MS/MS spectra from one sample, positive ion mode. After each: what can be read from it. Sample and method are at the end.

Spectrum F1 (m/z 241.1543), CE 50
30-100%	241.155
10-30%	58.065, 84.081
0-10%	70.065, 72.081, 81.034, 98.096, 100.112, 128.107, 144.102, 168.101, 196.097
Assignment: Assigned ions: 84.081 C5H10N+, 58.065 C3H8N+. The ion is C12H21N2O3+. Likely class: Carboxylic acids and derivatives. RT 373 s.

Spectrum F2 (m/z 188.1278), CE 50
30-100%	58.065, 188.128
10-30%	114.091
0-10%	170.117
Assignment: The ion is C9H18NO3+. RT 373 s.

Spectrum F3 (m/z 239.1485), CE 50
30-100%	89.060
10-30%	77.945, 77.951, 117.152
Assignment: The ion is C10H23O6+. RT 373 s.
Ranked candidates for C10H22O6 [M+H]+: pentaethylene glycol, OCCOCCOCCOCCOCCO: 0.48; other: 0.52

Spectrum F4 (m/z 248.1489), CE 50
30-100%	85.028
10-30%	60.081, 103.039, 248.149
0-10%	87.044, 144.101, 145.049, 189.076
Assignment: Lipid CAR 4:0;O (C11H21NO5, [M+H]+), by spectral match. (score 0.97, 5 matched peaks). RT 375 s.

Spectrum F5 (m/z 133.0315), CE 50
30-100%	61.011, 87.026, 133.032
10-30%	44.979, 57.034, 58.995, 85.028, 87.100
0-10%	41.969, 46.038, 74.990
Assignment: The ion is C5H9O2S+. RT 375 s.

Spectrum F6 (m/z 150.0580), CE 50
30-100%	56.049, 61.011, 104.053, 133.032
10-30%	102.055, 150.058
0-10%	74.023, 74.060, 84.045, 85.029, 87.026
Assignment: Methionine, C5H11NO2S, [M+H]+, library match (level 2). SMILES OC(=O)C(N)CCSC. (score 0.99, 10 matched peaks). RT 376 s.

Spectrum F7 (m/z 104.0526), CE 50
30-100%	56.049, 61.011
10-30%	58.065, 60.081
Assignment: The ion is C4H10NS+. Possibly formed in the source. RT 377 s.

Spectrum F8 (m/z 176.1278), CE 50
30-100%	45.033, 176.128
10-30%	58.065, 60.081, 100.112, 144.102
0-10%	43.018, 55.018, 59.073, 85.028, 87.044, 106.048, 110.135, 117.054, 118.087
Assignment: Assigned ions: 100.112 C6H14N+, 58.065 C3H8N+, 45.033 C2H5O+. The ion is C8H18NO3+. RT 378 s.

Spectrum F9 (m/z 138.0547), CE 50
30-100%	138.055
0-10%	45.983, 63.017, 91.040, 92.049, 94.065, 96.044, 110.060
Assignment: The ion is C7H8NO2+. Likely class: Pyridines and derivatives. RT 382 s.

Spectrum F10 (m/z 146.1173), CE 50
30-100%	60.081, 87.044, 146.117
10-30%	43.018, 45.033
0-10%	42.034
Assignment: The ion is C7H16NO2+. RT 384 s.

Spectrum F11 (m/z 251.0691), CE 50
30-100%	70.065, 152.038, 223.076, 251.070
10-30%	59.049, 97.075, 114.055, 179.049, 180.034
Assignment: The ion is C8H15N2O5S+. RT 386 s.

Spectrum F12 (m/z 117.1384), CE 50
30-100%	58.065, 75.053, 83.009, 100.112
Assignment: C6H17N2+; most likely C6H16N2 as [M+H]+. No structure assigned. RT 391 s.
Ranked candidates for C6H16N2 [M+H]+: 1-N'-methyl-1-N'-propylethane-1,1-diamine, CCCN(C)C(C)N: 0.07; 1,6-Hexanediamine, NCCCCCCN: 0.03; other: 0.90

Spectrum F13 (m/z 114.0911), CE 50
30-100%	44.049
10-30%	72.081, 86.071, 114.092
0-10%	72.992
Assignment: The ion is C6H12NO+. RT 394 s.

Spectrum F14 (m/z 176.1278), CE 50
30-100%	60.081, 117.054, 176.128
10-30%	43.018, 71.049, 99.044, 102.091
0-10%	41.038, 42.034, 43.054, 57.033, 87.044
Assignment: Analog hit: Carnitine | C[N+](C)(C)CC(O)CC(=O)[O-] | [M+H]+ | delta +14.0157 | +CH2. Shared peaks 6, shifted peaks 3. That gives C8H17NO3 ([M+H]+). Suggests one more CH2 (methylated form or homolog). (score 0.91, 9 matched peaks). RT 406 s.

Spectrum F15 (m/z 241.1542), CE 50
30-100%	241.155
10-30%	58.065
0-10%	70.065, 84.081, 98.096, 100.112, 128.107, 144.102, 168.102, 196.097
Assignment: The ion is C12H21N2O3+. RT 407 s.
Ranked candidates: N,N-dimethyl-prolyl-proline, C[N+]1(C)CCCC1C(=O)N1CCCC1C(=O)O as [M]+: 0.30; CN(C)CCC=CC(=O)N1CCCC1C(=O)O as [M+H]+ (in silico): 0.03; other: 0.67

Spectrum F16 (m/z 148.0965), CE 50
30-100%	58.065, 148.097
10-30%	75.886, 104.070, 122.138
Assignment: The ion is C6H14NO3+. RT 408 s.

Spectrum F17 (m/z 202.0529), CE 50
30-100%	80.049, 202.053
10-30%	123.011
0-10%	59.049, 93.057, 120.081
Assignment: Peaks explained: 123.011 C3H7O3S+, 120.081 C8H10N+, 80.049 C5H6N+, 59.049 C3H7O+. The ion is C8H12NO3S+. RT 410 s.
Ranked candidates for C8H11NO3S [M+H]+: 3-pyridin-1-ium-1-ylpropane-1-sulfonic acid, O=S(=O)([O-])CCC[n+]1ccccc1: 0.15; other: 0.85

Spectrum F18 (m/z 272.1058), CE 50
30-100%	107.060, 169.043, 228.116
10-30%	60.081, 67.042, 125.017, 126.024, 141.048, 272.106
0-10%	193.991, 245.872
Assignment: The ion is C11H18N3O3S+. RT 414 s.

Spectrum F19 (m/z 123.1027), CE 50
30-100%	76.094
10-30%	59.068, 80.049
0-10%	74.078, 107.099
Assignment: Not annotated. RT 422 s.

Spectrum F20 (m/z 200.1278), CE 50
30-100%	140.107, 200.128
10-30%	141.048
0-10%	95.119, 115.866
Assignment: The ion is C10H18NO3+. RT 427 s.

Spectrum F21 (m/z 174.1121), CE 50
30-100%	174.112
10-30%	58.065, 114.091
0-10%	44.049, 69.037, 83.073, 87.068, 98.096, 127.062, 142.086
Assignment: The ion is C8H16NO3+. RT 428 s.
Ranked candidates for C8H16NO3 [M]+: COC(=O)C1CC(O)C[N+]1(C)C (in silico): 0.12; COC(=O)C1C(O)CC[N+]1(C)C (in silico): 0.07; other: 0.81

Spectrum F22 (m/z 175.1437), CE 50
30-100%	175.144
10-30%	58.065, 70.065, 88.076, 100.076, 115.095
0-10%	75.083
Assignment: Assigned ions: 88.076 C4H10NO+, 70.065 C4H8N+, 58.065 C3H8N+. The ion is C8H19N2O2+. RT 428 s.

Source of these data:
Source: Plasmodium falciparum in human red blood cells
Acquired on: Thermo Orbitrap Exploris 240
Run details: strain: PfD7-GFP; material: red blood cells; dose: 41 µM; health: infected; time: 8 h; chromatography: HILIC; Atlantis Premier BEH Z-HILIC (100 x 2.1mm, 1.7um)
Study: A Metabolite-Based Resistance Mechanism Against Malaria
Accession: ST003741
